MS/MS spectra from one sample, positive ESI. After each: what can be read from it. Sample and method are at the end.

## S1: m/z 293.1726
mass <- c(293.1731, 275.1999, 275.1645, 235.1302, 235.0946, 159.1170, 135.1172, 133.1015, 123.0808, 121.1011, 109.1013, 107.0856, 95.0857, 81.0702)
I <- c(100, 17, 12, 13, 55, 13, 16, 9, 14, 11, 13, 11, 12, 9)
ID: Likely formula C15H26O4 ([M+Na]+, ion C15H26NaO4+). (p = 0.94). Eluted at 10.0 min.
Peak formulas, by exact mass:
- 293.1731 C15H26NaO4+ precursor
- 235.1302 C12H20NaO3+ (loss of C3H6O)
- 235.0946 C11H16NaO4+ (loss of C4H10)
- 159.1170 C12H15+
- 135.1172 C10H15+
- 133.1015 C10H13+
- 121.1011 C9H13+
- 109.1013 C8H13+
- 107.0856 C8H11+
- 95.0857 C7H11+
- 81.0702 C6H9+

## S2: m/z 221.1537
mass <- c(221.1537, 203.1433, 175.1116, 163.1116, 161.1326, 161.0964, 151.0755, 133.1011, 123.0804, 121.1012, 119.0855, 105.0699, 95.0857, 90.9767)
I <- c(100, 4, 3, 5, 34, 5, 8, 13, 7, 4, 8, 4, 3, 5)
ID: Composition C14H21O2+; not identified further. (p = 1.00). Eluted at 9.6 min.
Peak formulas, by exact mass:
- 221.1537 C14H21O2+ precursor
- 203.1433 C14H19O+ (loss of H2O)
- 175.1116 C12H15O+ (loss of C2H6O)
- 163.1116 C11H15O+ (loss of C3H6O)
- 161.1326 C12H17+ (loss of C2H4O2)
- 161.0964 C11H13O+ (loss of C3H8O)
- 151.0755 C9H11O2+ (loss of C5H10)
- 133.1011 C10H13+ (loss of C4H8O2)
- 121.1012 C9H13+
- 119.0855 C9H11+
- 105.0699 C8H9+
- 95.0857 C7H11+

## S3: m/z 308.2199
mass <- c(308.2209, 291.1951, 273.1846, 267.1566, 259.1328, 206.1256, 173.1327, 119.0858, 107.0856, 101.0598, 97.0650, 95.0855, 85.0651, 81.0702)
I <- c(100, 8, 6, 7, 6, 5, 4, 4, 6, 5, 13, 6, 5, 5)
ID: Composition C16H31NNaO3+; not identified further. This ion alone may not settle the call. (p = 0.96). Eluted at 10.0 min.
Peak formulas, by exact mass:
- 308.2209 C16H31NNaO3+ precursor
- 173.1327 C13H17+
- 119.0858 C9H11+
- 107.0856 C8H11+
- 101.0598 C5H9O2+
- 97.0650 C6H9O+
- 95.0855 C7H11+
- 85.0651 C5H9O+
- 81.0702 C6H9+

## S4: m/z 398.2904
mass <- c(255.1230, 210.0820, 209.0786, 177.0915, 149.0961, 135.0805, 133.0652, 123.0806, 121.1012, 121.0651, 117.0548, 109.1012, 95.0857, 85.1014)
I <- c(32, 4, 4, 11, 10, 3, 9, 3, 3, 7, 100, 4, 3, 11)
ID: Likely formula C22H36O5 ([M+NH4]+, ion C22H40NO5+). (p = 0.97). Eluted at 11.0 min.
Peak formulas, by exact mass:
- 255.1230 C13H19O5+
- 177.0915 C11H13O2+
- 149.0961 C10H13O+
- 133.0652 C9H9O+
- 121.0651 C8H9O+
- 117.0548 C5H9O3+
- 109.1012 C8H13+
- 85.1014 C6H13+

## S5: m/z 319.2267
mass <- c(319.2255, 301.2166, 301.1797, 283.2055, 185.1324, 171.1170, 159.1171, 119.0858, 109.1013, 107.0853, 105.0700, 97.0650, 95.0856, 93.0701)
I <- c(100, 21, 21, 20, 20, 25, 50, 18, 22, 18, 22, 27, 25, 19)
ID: Composition C20H31O3+; not identified further. (p = 1.00). Eluted at 9.9 min.
Peak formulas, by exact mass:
- 319.2255 C20H31O3+ precursor
- 301.2166 C20H29O2+ (loss of H2O)
- 283.2055 C20H27O+ (loss of 2 H2O)
- 185.1324 C14H17+
- 171.1170 C13H15+
- 159.1171 C12H15+
- 119.0858 C9H11+
- 109.1013 C8H13+
- 107.0853 C8H11+
- 105.0700 C8H9+
- 97.0650 C6H9O+
- 95.0856 C7H11+
- 93.0701 C7H9+

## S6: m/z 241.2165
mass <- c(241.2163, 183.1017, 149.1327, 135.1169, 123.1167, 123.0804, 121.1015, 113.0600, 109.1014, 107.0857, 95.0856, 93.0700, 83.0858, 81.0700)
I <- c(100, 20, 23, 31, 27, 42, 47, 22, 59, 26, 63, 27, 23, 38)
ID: Composition C15H29O2+; not identified further. (p = 1.00). Eluted at 10.3 min.
Peak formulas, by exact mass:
- 241.2163 C15H29O2+ precursor
- 123.1167 C9H15+
- 121.1015 C9H13+
- 113.0600 C6H9O2+
- 109.1014 C8H13+
- 107.0857 C8H11+
- 95.0856 C7H11+
- 93.0700 C7H9+
- 83.0858 C6H11+
- 81.0700 C6H9+

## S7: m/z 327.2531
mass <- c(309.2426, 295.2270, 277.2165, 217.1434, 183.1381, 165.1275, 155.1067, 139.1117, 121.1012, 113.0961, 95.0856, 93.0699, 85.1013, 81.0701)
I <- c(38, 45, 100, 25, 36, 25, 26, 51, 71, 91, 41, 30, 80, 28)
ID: Likely formula C19H34O4 ([M+H]+, ion C19H35O4+). (p = 0.95). Eluted at 9.6 min.
Peak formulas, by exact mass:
- 309.2426 C19H33O3+ (loss of H2O)
- 295.2270 C18H31O3+ (loss of CH4O)
- 277.2165 C18H29O2+ (loss of CH6O2)
- 217.1434 C11H21O4+
- 183.1381 C11H19O2+
- 165.1275 C11H17O+
- 155.1067 C9H15O2+
- 139.1117 C9H15O+
- 121.1012 C9H13+
- 113.0961 C7H13O+
- 95.0856 C7H11+
- 93.0699 C7H9+
- 85.1013 C6H13+
- 81.0701 C6H9+

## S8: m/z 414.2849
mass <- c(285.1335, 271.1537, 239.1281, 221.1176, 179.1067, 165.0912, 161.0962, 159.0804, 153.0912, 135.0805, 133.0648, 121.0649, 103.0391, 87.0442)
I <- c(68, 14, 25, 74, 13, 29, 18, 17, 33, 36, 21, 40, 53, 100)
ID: Composition C22H40NO6+; not identified further. (p = 0.93). Eluted at 10.4 min.
Peak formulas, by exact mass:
- 285.1335 C14H21O6+
- 271.1537 C14H23O5+
- 239.1281 C13H19O4+
- 221.1176 C13H17O3+
- 179.1067 C11H15O2+
- 165.0912 C10H13O2+
- 161.0962 C11H13O+
- 159.0804 C11H11O+
- 153.0912 C9H13O2+
- 135.0805 C9H11O+
- 133.0648 C9H9O+
- 121.0649 C8H9O+
- 103.0391 C4H7O3+
- 87.0442 C4H7O2+

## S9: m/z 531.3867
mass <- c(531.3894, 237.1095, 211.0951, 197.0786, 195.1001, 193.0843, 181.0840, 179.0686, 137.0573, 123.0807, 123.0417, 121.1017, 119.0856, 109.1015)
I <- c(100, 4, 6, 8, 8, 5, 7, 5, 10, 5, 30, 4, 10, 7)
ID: Likely formula C27H56O8 ([M+Na]+, ion C27H56NaO8+). Likely class: Organooxygen compounds. This ion alone may not settle the call. (p = 0.92). Eluted at 11.1 min.
Peak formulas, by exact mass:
- 531.3894 C27H56NaO8+ precursor
- 121.1017 C9H13+
- 119.0856 C9H11+
- 109.1015 C8H13+

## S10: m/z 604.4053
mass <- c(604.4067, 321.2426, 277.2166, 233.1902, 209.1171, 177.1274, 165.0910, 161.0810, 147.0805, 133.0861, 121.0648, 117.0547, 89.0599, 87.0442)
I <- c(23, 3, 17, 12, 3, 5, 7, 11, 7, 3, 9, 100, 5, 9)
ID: Likely formula C31H54O10 ([M+NH4]+, ion C31H58NO10+). Likely class: Benzene and substituted derivatives. (p = 0.98). Eluted at 10.7 min.
Candidates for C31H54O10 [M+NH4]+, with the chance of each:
- COC(=O)COCCOCCOCCOCCOCCOCCOCCOc1ccc(C(C)(C)CC(C)(C)C)cc1 (in silico), p=0.17
- CCCCCCCCc1ccc(OCCOCCOCCOCCOCCOCCOCCOCC(=O)OC)cc1, p=0.10
- none of these, p=0.73
Peak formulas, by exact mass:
- 604.4067 C31H58NO10+ precursor
- 277.2166 C18H29O2+
- 233.1902 C16H25O+
- 177.1274 C12H17O+
- 165.0910 C10H13O2+
- 161.0810 C7H13O4+
- 147.0805 C10H11O+
- 121.0648 C8H9O+
- 117.0547 C5H9O3+
- 89.0599 C4H9O2+
- 87.0442 C4H7O2+

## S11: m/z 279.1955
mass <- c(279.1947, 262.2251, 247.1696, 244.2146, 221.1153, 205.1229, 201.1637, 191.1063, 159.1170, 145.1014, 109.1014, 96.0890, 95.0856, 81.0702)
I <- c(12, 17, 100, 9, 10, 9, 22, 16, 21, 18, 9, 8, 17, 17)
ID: Composition C17H27O3+; not identified further. (p = 0.99). Eluted at 10.4 min.
Peak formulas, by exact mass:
- 279.1947 C17H27O3+ precursor
- 247.1696 C16H23O2+ (loss of CH4O)
- 205.1229 C13H17O2+ (loss of C4H10O)
- 201.1637 C15H21+ (loss of C2H6O3)
- 191.1063 C12H15O2+ (loss of C5H12O)
- 159.1170 C12H15+
- 145.1014 C11H13+
- 109.1014 C8H13+
- 95.0856 C7H11+
- 81.0702 C6H9+

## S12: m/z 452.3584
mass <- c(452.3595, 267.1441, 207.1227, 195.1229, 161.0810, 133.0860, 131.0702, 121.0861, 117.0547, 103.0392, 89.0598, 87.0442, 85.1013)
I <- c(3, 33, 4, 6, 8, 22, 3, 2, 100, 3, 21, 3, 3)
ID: Likely formula C23H46O7 ([M+NH4]+, ion C23H50NO7+). (p = 0.96). Eluted at 11.0 min.
Candidates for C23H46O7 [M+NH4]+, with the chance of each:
- CCCCCCCCCCCCOCCOCCOCCOCCOCC(=O)OC, p=0.18
- none of these, p=0.82
Peak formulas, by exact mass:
- 452.3595 C23H50NO7+ precursor
- 267.1441 C11H23O7+
- 195.1229 C8H19O5+
- 161.0810 C7H13O4+
- 133.0860 C6H13O3+
- 117.0547 C5H9O3+
- 89.0598 C4H9O2+

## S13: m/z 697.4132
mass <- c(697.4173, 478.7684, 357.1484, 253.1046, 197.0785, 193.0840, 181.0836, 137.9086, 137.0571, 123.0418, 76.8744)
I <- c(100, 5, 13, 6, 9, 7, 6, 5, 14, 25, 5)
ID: Likely formula C35H62O12 ([M+Na]+, ion C35H62NaO12+). Likely class: Benzene and substituted derivatives. This ion alone may not settle the call. (p = 0.93). Eluted at 10.7 min.
Peak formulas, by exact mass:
- 697.4173 C35H62NaO12+ precursor
- 357.1484 C24H21O3+
- 253.1046 C11H18NaO5+
- 197.0785 C8H14NaO4+
- 193.0840 C9H14NaO3+
- 181.0836 C8H14NaO3+
- 137.0571 C6H10NaO2+
- 123.0418 C5H8NaO2+

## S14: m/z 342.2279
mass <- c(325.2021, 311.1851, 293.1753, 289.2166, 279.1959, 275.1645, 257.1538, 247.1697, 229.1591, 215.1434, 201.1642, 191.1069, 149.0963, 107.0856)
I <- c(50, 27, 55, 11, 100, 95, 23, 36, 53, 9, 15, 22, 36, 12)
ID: Composition C18H32NO5+; not identified further. (p = 1.00). Eluted at 10.0 min.
Peak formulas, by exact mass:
- 325.2021 C18H29O5+ (loss of NH3)
- 311.1851 C17H27O5+ (loss of CH5N)
- 293.1753 C17H25O4+ (loss of CH7NO)
- 279.1959 C17H27O3+ (loss of CH5NO2)
- 275.1645 C17H23O3+ (loss of CH9NO2)
- 257.1538 C17H21O2+ (loss of CH11NO3)
- 247.1697 C16H23O2+ (loss of C2H9NO3)
- 229.1591 C16H21O+
- 215.1434 C15H19O+
- 201.1642 C15H21+
- 149.0963 C10H13O+
- 107.0856 C8H11+

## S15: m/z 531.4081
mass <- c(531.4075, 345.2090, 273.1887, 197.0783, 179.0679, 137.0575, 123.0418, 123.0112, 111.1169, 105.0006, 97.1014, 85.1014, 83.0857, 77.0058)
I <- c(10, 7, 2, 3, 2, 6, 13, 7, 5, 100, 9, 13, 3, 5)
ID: Likely formula C30H58O5S ([M+H]+, ion C30H59O5S+). Likely class: Carboxylic acids and derivatives. (p = 0.95). Eluted at 11.2 min.
Candidates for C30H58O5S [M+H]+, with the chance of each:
- Didodecyl 3,3'-sulphinylbispropionate, CCCCCCCCCCCCOC(=O)CC[S+]([O-])CCC(=O)OCCCCCCCCCCCC, p=0.44
- CCCCCCCCCCCCOC(=O)CCSCCC(=O)OCCCCCCC(O)CCCCC, p=0.04
- CCCCCCCCCCCCOC(=O)CCSCC(O)C(=O)OCCCCCCCCCCCC, p=0.03
- CCCCCCCCCCCCOC(=O)CCSCCC(=O)OCCCCCCCCCCCCO (in silico), p=0.03
- none of these, p=0.46
Peak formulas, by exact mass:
- 531.4075 C30H59O5S+ precursor
- 345.2090 C18H33O4S+
- 123.0112 C3H7O3S+
- 111.1169 C8H15+
- 105.0006 C3H5O2S+
- 97.1014 C7H13+
- 85.1014 C6H13+
- 77.0058 C2H5OS+

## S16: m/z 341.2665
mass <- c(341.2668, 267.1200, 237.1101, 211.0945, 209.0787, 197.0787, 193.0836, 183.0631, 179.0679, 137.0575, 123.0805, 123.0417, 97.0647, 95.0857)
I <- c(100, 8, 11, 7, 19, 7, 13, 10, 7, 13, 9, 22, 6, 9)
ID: Likely formula C18H38O4 ([M+Na]+, ion C18H38NaO4+). This ion alone may not settle the call. (p = 0.92). Eluted at 11.0 min.
Peak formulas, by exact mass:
- 341.2668 C18H38NaO4+ precursor
- 97.0647 C6H9O+
- 95.0857 C7H11+

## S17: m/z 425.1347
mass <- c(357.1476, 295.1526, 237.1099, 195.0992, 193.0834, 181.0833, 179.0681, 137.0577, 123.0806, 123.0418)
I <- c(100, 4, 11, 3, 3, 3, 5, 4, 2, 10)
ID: Unassigned. Eluted at 10.3 min.

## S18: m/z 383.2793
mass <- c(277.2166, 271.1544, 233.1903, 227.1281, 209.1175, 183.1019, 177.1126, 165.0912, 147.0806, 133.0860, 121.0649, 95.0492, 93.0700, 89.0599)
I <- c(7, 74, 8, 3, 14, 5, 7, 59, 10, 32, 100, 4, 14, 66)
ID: Composition C22H39O5+; not identified further. (p = 1.00). Eluted at 10.4 min.
Peak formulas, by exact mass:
- 277.2166 C18H29O2+
- 271.1544 C14H23O5+
- 233.1903 C16H25O+
- 209.1175 C12H17O3+
- 183.1019 C10H15O3+
- 165.0912 C10H13O2+
- 147.0806 C10H11O+
- 121.0649 C8H9O+
- 93.0700 C7H9+

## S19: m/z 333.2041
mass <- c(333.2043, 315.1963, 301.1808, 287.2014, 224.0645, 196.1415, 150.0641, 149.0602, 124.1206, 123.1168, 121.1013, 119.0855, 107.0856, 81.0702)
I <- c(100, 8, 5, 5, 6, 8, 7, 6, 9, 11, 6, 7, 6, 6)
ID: Likely formula C18H30O4 ([M+Na]+, ion C18H30NaO4+). This ion alone may not settle the call. (p = 0.92). Eluted at 9.9 min.
Peak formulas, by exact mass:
- 333.2043 C18H30NaO4+ precursor
- 149.0602 C9H9O2+
- 123.1168 C9H15+
- 121.1013 C9H13+
- 119.0855 C9H11+
- 107.0856 C8H11+
- 81.0702 C6H9+

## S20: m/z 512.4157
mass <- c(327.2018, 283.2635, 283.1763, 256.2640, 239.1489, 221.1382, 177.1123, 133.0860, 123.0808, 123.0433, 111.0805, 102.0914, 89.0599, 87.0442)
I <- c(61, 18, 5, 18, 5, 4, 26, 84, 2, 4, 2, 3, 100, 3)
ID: Likely formula C26H54O8 ([M+NH4]+, ion C26H58NO8+). (p = 0.93). Eluted at 10.6 min.
Candidates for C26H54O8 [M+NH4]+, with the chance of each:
- Dodecylheptaglycol, CCCCCCCCCCCCOCCOCCOCCOCCOCCOCCOCCO, p=0.30
- CCCCCCCCCCC(C)OCCOCCOCCOCCOCCOCCOCCO (in silico), p=0.05
- none of these, p=0.65
Peak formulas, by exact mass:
- 327.2018 C14H31O8+
- 256.2640 C16H34NO+
- 239.1489 C10H23O6+
- 177.1123 C8H17O4+
- 133.0860 C6H13O3+
- 123.0433 C7H7O2+
- 89.0599 C4H9O2+

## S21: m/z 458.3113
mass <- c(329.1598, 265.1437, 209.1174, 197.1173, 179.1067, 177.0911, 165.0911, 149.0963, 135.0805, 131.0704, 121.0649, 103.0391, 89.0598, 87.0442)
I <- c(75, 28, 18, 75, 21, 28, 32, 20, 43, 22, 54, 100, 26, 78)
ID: Likely formula C24H40O7 ([M+NH4]+, ion C24H44NO7+). (p = 0.83). Eluted at 10.4 min.
Candidates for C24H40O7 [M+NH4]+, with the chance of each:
- CC(C)(C)CC(C)(C)c1ccc(OCCOCCOCCOCCOCC(=O)O)cc1 (in silico), p=0.12
- CCCCCC(C)(C)c1ccc(OCCOCCOCCOCCOCC(=O)O)cc1, p=0.10
- none of these, p=0.78
Peak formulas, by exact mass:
- 329.1598 C16H25O7+
- 209.1174 C12H17O3+
- 197.1173 C11H17O3+
- 179.1067 C11H15O2+
- 177.0911 C11H13O2+
- 165.0911 C10H13O2+
- 149.0963 C10H13O+
- 135.0805 C9H11O+
- 131.0704 C6H11O3+
- 121.0649 C8H9O+
- 103.0391 C4H7O3+
- 87.0442 C4H7O2+

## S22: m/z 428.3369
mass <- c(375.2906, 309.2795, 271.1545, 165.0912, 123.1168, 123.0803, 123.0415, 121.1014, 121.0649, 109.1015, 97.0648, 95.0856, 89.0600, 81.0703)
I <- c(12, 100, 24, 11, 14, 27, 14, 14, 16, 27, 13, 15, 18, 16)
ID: Composition C24H46NO5+; not identified further. (p = 0.99). Eluted at 10.5 min.
Peak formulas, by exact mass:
- 375.2906 C24H39O3+ (loss of 2 H2O + NH3)
- 309.2795 C20H37O2+
- 271.1545 C14H23O5+
- 165.0912 C10H13O2+
- 123.1168 C9H15+
- 121.1014 C9H13+
- 121.0649 C8H9O+
- 109.1015 C8H13+
- 97.0648 C6H9O+
- 95.0856 C7H11+
- 81.0703 C6H9+

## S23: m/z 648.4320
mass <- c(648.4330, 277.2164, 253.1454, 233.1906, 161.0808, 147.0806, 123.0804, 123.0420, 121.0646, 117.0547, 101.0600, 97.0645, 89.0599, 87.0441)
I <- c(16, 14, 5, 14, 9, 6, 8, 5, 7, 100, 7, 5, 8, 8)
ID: Likely formula C33H58O11 ([M+NH4]+, ion C33H62NO11+). (p = 0.96). Eluted at 10.7 min.
Candidates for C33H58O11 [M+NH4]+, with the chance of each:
- COC(=O)COCCOCCOCCOCCOCCOCCOCCOCCOc1ccc(C(C)(C)CC(C)(C)C)cc1 (in silico), p=0.19
- CCCCCCCCc1ccc(OCCOCCOCCOCCOCCOCCOCCOCCOCC(=O)OC)cc1, p=0.04
- none of these, p=0.77
Peak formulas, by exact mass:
- 648.4330 C33H62NO11+ precursor
- 277.2164 C18H29O2+
- 233.1906 C16H25O+
- 161.0808 C7H13O4+
- 147.0806 C10H11O+
- 121.0646 C8H9O+
- 117.0547 C5H9O3+
- 101.0600 C5H9O2+
- 97.0645 C6H9O+
- 89.0599 C4H9O2+
- 87.0441 C4H7O2+

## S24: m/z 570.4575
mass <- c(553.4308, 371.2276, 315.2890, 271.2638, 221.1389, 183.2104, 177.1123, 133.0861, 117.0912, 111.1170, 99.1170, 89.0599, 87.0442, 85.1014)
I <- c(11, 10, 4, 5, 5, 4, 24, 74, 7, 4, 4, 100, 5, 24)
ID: Level 3: related to the [M+NH4]+ ion of Polidocanol, CCCCCCCCCCCCOCCOCCOCCOCCOCCOCCOCCOCCOCCO, with -CH2O (-30.0106 Da). Formula C29H60O9, [M+NH4]+. The link is tentative. Eluted at 10.9 min.
Peak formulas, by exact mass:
- 553.4308 C29H61O9+ (loss of NH3)
- 371.2276 C16H35O9+
- 271.2638 C17H35O2+
- 221.1389 C10H21O5+
- 183.2104 C13H27+
- 177.1123 C8H17O4+
- 133.0861 C6H13O3+
- 117.0912 C6H13O2+
- 111.1170 C8H15+
- 99.1170 C7H15+
- 89.0599 C4H9O2+
- 87.0442 C4H7O2+
- 85.1014 C6H13+

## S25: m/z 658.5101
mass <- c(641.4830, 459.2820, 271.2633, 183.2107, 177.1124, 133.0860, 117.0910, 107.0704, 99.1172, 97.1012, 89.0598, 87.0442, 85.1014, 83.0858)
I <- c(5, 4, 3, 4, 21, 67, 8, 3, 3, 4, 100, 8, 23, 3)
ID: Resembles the [M+NH4]+ spectrum of Polidocanol (CCCCCCCCCCCCOCCOCCOCCOCCOCCOCCOCCOCCOCCO, m/z 600.4681); the precursor differs by +C3H6O. So [M+NH4]+ of C33H68O11. The scaffold is a hypothesis. Eluted at 10.9 min.
Peak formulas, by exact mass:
- 641.4830 C33H69O11+ (loss of NH3)
- 271.2633 C17H35O2+
- 177.1124 C8H17O4+
- 133.0860 C6H13O3+
- 117.0910 C6H13O2+
- 107.0704 C4H11O3+
- 99.1172 C7H15+
- 97.1012 C7H13+
- 89.0598 C4H9O2+
- 87.0442 C4H7O2+
- 85.1014 C6H13+
- 83.0858 C6H11+

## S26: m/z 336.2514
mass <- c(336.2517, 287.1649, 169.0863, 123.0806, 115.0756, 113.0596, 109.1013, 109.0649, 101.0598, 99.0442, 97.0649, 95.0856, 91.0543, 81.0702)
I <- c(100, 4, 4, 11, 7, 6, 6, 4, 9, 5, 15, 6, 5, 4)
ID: Composition C18H35NNaO3+; not identified further. This ion alone may not settle the call. (p = 0.96). Eluted at 9.9 min.
Peak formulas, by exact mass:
- 336.2517 C18H35NNaO3+ precursor
- 169.0863 C9H13O3+
- 115.0756 C6H11O2+
- 113.0596 C6H9O2+
- 109.1013 C8H13+
- 109.0649 C7H9O+
- 101.0598 C5H9O2+
- 99.0442 C5H7O2+
- 97.0649 C6H9O+
- 95.0856 C7H11+
- 91.0543 C7H7+
- 81.0702 C6H9+

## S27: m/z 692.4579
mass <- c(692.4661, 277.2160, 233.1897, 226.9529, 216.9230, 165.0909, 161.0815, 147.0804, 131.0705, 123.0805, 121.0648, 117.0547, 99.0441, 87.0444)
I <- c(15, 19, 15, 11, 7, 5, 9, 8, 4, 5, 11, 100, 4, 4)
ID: Likely formula C35H62O12 ([M+NH4]+, ion C35H66NO12+). Likely class: Benzene and substituted derivatives. (p = 0.96). Eluted at 10.7 min.
Candidates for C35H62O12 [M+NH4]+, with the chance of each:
- COC(=O)COCCOCCOCCOCCOCCOCCOCCOCCOCCOc1ccc(C(C)(C)CC(C)(C)C)cc1 (in silico), p=0.20
- CCCCCCCCc1ccc(OCCOCCOCCOCCOCCOCCOCCOCCOCCOCC(=O)OC)cc1, p=0.06
- none of these, p=0.74
Peak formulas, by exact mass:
- 692.4661 C35H66NO12+ precursor
- 277.2160 C18H29O2+
- 233.1897 C16H25O+
- 165.0909 C10H13O2+
- 161.0815 C7H13O4+
- 147.0804 C10H11O+
- 131.0705 C6H11O3+
- 121.0648 C8H9O+
- 117.0547 C5H9O3+
- 87.0444 C4H7O2+

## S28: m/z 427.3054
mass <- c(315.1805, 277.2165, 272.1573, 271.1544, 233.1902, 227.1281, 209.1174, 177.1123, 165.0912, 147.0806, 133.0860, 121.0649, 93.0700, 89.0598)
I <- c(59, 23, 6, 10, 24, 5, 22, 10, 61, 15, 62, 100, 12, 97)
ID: Composition C24H43O6+; not identified further. Likely class: Benzene and substituted derivatives. (p = 1.00). Eluted at 10.4 min.
Peak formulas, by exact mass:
- 315.1805 C16H27O6+
- 277.2165 C18H29O2+
- 271.1544 C14H23O5+
- 233.1902 C16H25O+
- 227.1281 C12H19O4+
- 209.1174 C12H17O3+
- 165.0912 C10H13O2+
- 147.0806 C10H11O+
- 121.0649 C8H9O+
- 93.0700 C7H9+

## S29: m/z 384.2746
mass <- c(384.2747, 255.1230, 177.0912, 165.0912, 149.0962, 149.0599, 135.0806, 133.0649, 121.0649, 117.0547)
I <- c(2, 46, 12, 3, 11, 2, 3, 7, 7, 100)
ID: Composition C21H38NO5+; not identified further. Likely class: Benzene and substituted derivatives. (p = 1.00). Eluted at 10.8 min.
Peak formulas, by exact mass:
- 384.2747 C21H38NO5+ precursor
- 255.1230 C13H19O5+
- 177.0912 C11H13O2+
- 149.0962 C10H13O+
- 133.0649 C9H9O+
- 121.0649 C8H9O+
- 117.0547 C5H9O3+

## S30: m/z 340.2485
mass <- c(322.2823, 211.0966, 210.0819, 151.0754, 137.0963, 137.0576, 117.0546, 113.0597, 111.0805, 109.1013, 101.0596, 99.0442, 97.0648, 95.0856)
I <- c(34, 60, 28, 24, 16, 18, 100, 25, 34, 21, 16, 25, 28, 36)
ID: Composition C19H34NO4+; not identified further. (p = 0.98). Eluted at 10.9 min.
Peak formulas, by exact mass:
- 211.0966 C11H15O4+
- 151.0754 C9H11O2+
- 137.0963 C9H13O+
- 117.0546 C5H9O3+
- 113.0597 C6H9O2+
- 111.0805 C7H11O+
- 109.1013 C8H13+
- 101.0596 C5H9O2+
- 99.0442 C5H7O2+
- 97.0648 C6H9O+
- 95.0856 C7H11+

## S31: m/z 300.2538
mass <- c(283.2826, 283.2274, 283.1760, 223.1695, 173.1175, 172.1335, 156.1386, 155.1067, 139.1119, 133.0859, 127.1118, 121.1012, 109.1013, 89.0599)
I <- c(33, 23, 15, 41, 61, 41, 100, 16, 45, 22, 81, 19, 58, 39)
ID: Composition C17H34NO3+; not identified further. (p = 0.98). Eluted at 10.0 min.
Peak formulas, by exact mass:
- 283.2274 C17H31O3+ (loss of NH3)
- 223.1695 C14H23O2+ (loss of C3H11NO)
- 173.1175 C9H17O3+
- 172.1335 C9H18NO2+
- 156.1386 C9H18NO+
- 155.1067 C9H15O2+
- 139.1119 C9H15O+
- 127.1118 C8H15O+
- 121.1012 C9H13+
- 109.1013 C8H13+

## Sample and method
Source given for the study: environmental samples
MS platform: Q Exactive
Study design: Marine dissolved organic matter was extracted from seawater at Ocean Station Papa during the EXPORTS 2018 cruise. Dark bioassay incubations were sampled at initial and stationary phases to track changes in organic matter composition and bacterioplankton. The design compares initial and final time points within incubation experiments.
Run details: setting: dark incubation experiment; extract: PPL solid-phase extraction, methanol eluate; material: seawater dissolved organic matter extract
Project: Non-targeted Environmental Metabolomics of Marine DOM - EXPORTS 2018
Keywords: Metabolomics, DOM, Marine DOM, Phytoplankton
